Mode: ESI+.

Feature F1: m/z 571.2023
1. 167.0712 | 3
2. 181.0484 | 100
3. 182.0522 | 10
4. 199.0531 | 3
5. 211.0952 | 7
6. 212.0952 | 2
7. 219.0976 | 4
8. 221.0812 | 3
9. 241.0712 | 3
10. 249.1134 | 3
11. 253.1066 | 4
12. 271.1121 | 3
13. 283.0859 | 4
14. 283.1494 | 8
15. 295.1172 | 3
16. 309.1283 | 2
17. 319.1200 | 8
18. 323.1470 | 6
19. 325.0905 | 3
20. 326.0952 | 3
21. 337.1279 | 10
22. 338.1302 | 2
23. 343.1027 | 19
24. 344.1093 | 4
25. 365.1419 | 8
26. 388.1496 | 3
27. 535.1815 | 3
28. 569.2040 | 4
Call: C26H35O14+; most likely C26H34O14 as [M+H]+. No structure assigned. Estimated probability 0.92. Retention 150 s.
Peak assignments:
181.0484 C9H9O4+
211.0952 C11H15O4+
283.1494 C22H19+
319.1200 C10H23O11+
323.1470 C17H23O6+
337.1279 C17H21O7+
343.1027 C15H19O9+
365.1419 C15H25O10+

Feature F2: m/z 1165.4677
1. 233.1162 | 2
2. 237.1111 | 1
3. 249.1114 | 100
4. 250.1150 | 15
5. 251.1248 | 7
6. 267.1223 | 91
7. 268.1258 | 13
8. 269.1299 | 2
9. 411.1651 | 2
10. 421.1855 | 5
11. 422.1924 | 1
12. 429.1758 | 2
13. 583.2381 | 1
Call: Composition C56H77O26+; not identified further. Likely class: Lignan glycosides. Estimated probability 1.00. Retention 152 s.
Chance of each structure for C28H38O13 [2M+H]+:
Lyoniresinol 9'-glucoside, COc1cc(C2c3c(cc(OC)c(O)c3OC)CC(CO)C2COC2OC(CO)C(O)C(O)C2O)cc(OC)c1O (0.30)
Lyoniresinol 9-glucoside, COc1cc(C2c3c(cc(OC)c(O)c3OC)CC(COC3OC(CO)C(O)C(O)C3O)C2CO)cc(OC)c1O (0.12)
COc1cc(C2c3c(cc(OC)c(OC)c3O)CC(COC3OC(CO)C(O)C(O)C3O)C2CO)cc(O)c1OC (0.03)
not listed (0.55)
Peak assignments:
249.1114 C14H17O4+
251.1248 C14H19O4+
267.1223 C14H19O5+

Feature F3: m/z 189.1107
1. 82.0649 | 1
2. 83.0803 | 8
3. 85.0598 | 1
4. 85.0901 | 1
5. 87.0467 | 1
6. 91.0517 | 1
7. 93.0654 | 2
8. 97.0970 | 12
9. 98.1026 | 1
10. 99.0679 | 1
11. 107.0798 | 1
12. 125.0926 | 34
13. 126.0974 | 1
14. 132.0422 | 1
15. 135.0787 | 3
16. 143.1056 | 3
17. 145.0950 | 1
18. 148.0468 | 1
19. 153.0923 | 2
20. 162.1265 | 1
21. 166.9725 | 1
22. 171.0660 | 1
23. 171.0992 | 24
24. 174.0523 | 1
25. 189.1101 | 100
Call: [M+H]+, C9H16O4, O=C(O)CCCCCCCC(=O)O, Azelaic acid [level 2]. Belongs to Lipids and lipid-like molecules / Fatty Acyls. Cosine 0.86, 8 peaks. Retention 168 s.
Peak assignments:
135.0787 C9H11O+
143.1056 C8H15O2+
171.0992 C9H15O3+
189.1101 C9H17O4+ precursor

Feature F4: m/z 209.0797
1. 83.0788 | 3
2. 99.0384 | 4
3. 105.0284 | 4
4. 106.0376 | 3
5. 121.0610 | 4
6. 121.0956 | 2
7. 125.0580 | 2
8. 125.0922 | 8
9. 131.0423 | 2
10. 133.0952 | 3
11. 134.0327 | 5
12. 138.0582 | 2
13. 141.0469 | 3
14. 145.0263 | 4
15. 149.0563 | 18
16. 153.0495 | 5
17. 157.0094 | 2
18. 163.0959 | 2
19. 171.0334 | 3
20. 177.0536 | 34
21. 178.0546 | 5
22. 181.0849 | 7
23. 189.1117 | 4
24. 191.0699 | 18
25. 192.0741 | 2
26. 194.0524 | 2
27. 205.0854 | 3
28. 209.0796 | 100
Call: Composition C11H13O4+; not identified further. Estimated probability 0.93. Retention 169 s.
Peak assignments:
125.0580 C7H9O2+
145.0263 C9H5O2+
177.0536 C10H9O3+
181.0849 C10H13O3+
191.0699 C11H11O3+
209.0796 C11H13O4+ precursor

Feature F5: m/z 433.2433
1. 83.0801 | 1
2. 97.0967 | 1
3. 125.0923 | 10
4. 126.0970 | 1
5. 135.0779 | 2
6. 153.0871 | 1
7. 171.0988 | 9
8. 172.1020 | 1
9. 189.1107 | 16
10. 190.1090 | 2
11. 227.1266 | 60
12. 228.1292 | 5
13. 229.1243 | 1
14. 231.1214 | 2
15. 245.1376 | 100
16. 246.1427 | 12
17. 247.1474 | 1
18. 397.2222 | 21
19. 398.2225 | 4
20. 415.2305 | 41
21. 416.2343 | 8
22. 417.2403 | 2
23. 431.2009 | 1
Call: Best ion formula, uncertain: C21H37O9+. Retention 207 s.
Peak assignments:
189.1107 C9H17O4+
227.1266 C12H19O4+
245.1376 C12H21O5+
397.2222 C21H33O7+
415.2305 C21H35O8+

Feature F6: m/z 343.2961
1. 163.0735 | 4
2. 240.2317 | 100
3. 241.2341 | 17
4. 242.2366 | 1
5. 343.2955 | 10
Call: Composition C19H39N2O3+; not identified further. Likely class: Carboxylic acids and derivatives. Estimated probability 1.00. Retention 220 s.
Peak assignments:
163.0735 C10H11O2+
240.2317 C15H30NO+
343.2955 C19H39N2O3+ precursor

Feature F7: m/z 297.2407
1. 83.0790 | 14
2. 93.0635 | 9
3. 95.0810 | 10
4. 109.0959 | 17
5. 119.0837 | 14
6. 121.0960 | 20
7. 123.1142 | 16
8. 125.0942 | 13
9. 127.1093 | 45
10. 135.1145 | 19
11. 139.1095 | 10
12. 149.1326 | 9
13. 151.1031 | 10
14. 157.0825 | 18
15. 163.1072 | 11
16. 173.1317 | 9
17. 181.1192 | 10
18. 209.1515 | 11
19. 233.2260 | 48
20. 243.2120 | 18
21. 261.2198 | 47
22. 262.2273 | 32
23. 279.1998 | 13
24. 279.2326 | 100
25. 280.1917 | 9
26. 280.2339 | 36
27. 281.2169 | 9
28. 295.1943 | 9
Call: Composition C18H33O3+; not identified further. Estimated probability 0.91. Retention 231 s.
Peak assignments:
119.0837 C9H11+
125.0942 C8H13O+
139.1095 C9H15O+
149.1326 C11H17+
209.1515 C13H21O2+
233.2260 C17H29+
243.2120 C18H27+
261.2198 C18H29O+
279.2326 C18H31O2+

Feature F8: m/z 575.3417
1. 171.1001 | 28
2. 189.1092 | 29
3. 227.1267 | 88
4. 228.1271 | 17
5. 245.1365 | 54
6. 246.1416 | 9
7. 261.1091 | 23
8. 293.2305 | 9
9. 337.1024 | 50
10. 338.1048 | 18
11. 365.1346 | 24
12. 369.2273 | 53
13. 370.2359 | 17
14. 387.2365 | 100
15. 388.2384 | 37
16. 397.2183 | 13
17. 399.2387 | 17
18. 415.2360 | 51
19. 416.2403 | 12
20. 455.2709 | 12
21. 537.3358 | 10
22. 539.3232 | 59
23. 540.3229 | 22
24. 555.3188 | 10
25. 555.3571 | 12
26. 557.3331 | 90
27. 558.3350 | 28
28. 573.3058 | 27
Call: C29H51O11+; most likely C29H50O11 as [M+H]+. No structure assigned. Likely class: Glycerolipids. Estimated probability 0.92. Retention 237 s.
Peak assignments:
171.1001 C9H15O3+
227.1267 C12H19O4+
245.1365 C12H21O5+
261.1091 C15H17O4+
293.2305 C15H33O5+
369.2273 C20H33O6+
387.2365 C20H35O7+
397.2183 C21H33O7+
399.2387 C21H35O7+
539.3232 C29H47O9+
557.3331 C29H49O10+

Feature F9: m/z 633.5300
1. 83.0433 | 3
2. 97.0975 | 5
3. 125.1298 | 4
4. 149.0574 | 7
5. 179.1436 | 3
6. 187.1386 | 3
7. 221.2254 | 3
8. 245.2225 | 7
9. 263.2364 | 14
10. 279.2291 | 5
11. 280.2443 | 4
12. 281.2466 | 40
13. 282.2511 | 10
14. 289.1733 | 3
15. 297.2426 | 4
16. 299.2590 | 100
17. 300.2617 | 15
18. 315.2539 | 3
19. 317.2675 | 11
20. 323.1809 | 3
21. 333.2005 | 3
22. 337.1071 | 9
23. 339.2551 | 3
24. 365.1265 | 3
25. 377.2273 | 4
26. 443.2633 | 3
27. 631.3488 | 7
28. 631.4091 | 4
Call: Composition C36H73O8+; not identified further. Estimated probability 1.00. Retention 256 s.
Peak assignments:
149.0574 C9H9O2+
263.2364 C18H31O+
279.2291 C18H31O2+
281.2466 C18H33O2+
297.2426 C18H33O3+
299.2590 C18H35O3+
317.2675 C18H37O4+

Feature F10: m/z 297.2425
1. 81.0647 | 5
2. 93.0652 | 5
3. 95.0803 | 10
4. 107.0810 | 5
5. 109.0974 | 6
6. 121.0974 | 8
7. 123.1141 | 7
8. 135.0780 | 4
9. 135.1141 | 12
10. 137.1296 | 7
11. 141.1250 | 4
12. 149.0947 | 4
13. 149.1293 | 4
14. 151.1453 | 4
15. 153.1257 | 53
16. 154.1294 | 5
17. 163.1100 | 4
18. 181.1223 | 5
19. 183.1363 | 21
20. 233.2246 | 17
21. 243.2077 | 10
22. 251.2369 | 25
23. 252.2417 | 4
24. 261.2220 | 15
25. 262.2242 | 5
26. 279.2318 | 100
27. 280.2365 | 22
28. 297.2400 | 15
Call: C18H33O3+; most likely C18H32O3 as [M+H]+. No structure assigned. Estimated probability 0.85. Retention 285 s.
Peak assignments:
141.1250 C9H17O+
149.0947 C10H13O+
153.1257 C10H17O+
163.1100 C11H15O+
181.1223 C11H17O2+
183.1363 C11H19O2+
233.2246 C17H29+
243.2077 C18H27+
251.2369 C17H31O+
261.2220 C18H29O+
279.2318 C18H31O2+
297.2400 C18H33O3+ precursor

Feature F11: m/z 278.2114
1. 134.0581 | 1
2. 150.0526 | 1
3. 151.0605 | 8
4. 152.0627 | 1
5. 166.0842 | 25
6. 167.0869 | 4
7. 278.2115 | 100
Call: Best structure, with high confidence: 2-Ethylhexyl 4-(dimethylamino)benzoate, CCCCC(CC)COC(=O)c1ccc(N(C)C)cc1 (C17H27NO2, [M+H]+). Likely class: Benzene and substituted derivatives. Estimated probability 0.96. Retention 312 s.
Chance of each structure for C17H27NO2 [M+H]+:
2-Ethylhexyl 4-(dimethylamino)benzoate, CCCCC(CC)COC(=O)c1ccc(N(C)C)cc1 (0.96)
not listed (0.04)
Peak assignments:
150.0526 C8H8NO2+
166.0842 C9H12NO2+ (piece *OC(=O)c1ccc(N(C)C)cc1)
278.2115 C17H28NO2+ precursor

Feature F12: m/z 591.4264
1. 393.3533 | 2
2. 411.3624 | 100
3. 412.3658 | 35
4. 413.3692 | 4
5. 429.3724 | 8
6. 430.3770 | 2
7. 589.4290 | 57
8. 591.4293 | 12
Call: C35H59O7+; most likely C35H58O7 as [M+H]+. No structure assigned. Estimated probability 0.95. Retention 316 s.
Chance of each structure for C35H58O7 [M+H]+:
CCC(CCC(C)C1CCC2C3C(=O)C=C4CC(OC5OC(CO)C(O)C(O)C5O)CCC4(C)C3CCC12C)C(C)C (0.47)
not listed (0.53)
Peak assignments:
411.3624 C29H47O+
429.3724 C29H49O2+
591.4293 C35H59O7+ precursor

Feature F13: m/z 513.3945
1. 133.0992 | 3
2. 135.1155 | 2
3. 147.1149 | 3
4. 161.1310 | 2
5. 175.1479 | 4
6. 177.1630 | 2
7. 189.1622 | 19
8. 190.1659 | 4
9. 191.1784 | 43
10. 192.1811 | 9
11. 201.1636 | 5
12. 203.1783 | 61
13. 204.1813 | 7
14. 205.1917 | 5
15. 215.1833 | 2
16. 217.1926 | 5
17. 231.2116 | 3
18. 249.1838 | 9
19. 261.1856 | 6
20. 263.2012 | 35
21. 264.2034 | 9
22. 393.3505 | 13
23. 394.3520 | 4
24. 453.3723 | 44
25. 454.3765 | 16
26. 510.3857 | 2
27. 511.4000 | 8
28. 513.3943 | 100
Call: Composition C33H53O4+; not identified further. Likely class: Prenol lipids. Estimated probability 1.00. Retention 343 s.
Peak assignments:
133.0992 C10H13+
147.1149 C11H15+
161.1310 C12H17+
175.1479 C13H19+
189.1622 C14H21+
191.1784 C14H23+
201.1636 C15H21+
203.1783 C15H23+
217.1926 C16H25+
231.2116 C17H27+
249.1838 C16H25O2+
261.1856 C17H25O2+
263.2012 C17H27O2+
393.3505 C29H45+
453.3723 C31H49O2+
513.3943 C33H53O4+ precursor

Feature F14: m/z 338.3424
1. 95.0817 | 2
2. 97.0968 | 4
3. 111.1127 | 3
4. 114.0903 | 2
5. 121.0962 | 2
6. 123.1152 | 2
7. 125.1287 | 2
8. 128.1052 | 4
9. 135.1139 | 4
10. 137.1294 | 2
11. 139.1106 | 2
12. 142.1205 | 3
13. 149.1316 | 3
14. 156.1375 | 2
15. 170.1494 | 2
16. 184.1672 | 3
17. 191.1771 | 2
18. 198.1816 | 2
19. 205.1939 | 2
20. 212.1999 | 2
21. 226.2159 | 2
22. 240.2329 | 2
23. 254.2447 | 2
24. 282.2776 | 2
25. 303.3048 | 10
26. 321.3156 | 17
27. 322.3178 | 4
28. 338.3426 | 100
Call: C22H44NO+; most likely C22H43NO as [M+H]+. No structure assigned. Likely class: Fatty Acyls. Estimated probability 0.97. Retention 356 s.
Peak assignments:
114.0903 C6H12NO+
123.1152 C9H15+
128.1052 C7H14NO+
139.1106 C9H15O+
142.1205 C8H16NO+
149.1316 C11H17+
156.1375 C9H18NO+
184.1672 C11H22NO+
212.1999 C13H26NO+
226.2159 C14H28NO+
240.2329 C15H30NO+
254.2447 C16H32NO+
282.2776 C18H36NO+
303.3048 C22H39+
321.3156 C22H41O+
338.3426 C22H44NO+ precursor

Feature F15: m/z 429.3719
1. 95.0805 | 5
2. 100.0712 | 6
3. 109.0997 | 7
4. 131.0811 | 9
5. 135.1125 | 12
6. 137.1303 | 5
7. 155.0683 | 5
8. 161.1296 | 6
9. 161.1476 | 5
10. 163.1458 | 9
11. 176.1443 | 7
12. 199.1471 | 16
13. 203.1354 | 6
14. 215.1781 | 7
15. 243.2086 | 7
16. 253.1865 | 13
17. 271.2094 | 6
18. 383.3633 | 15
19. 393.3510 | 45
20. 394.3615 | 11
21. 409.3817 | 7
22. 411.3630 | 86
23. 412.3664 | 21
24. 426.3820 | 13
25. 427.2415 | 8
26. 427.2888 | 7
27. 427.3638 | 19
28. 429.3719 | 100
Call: Composition C29H49O2+; not identified further. Estimated probability 0.96. Retention 358 s.
Peak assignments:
109.0997 C8H13+
137.1303 C10H17+
163.1458 C12H19+
199.1471 C15H19+
215.1781 C16H23+
243.2086 C18H27+
383.3633 C28H47+
393.3510 C29H45+
411.3630 C29H47O+
429.3719 C29H49O2+ precursor

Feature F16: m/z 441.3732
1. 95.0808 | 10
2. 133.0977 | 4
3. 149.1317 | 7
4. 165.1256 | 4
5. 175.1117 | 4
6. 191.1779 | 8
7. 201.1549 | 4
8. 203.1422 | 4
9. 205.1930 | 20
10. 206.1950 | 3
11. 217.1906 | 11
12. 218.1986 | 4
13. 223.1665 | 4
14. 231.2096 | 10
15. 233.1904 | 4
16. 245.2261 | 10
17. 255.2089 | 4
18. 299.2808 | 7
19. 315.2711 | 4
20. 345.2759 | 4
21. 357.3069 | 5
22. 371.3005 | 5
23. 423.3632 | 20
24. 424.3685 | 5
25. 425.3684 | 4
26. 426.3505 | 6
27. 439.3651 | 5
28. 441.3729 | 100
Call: Composition C30H49O2+; not identified further. Estimated probability 0.98. Retention 362 s.
Chance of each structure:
soyasapogenol B, CC1(C)CC(O)C2(C)CCC3(C)C(=CCC4C5(C)CCC(O)C(C)(CO)C5CCC43C)C2C1 as [M+H-H2O]+ (0.07)
CC(C)=CCCC(C)C1CCC2(C)C3CCC4C(C)(C)C(O)C(O)C(O)C45CC35CCC12C as [M+H-H2O]+ (0.05)
CC1(C=O)CCC2(C)CCC3(C)C(=CCC4C5(C)CCC(O)C(C)(C)C5CCC43C)C2C1 as [M+H]+ (0.04)
not listed (0.84)
Peak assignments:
149.1317 C11H17+
165.1256 C11H17O+
175.1117 C12H15O+
191.1779 C14H23+
203.1422 C14H19O+
205.1930 C15H25+
223.1665 C14H23O2+
231.2096 C17H27+
233.1904 C16H25O+
245.2261 C18H29+
255.2089 C19H27+
345.2759 C23H37O2+
423.3632 C30H47O+
441.3729 C30H49O2+ precursor

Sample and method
Species: Homo sapiens
Mass spectrometer: maXis
This injection: material: skin; clinical group: healthy
Data set: DrugMetabolism
Repository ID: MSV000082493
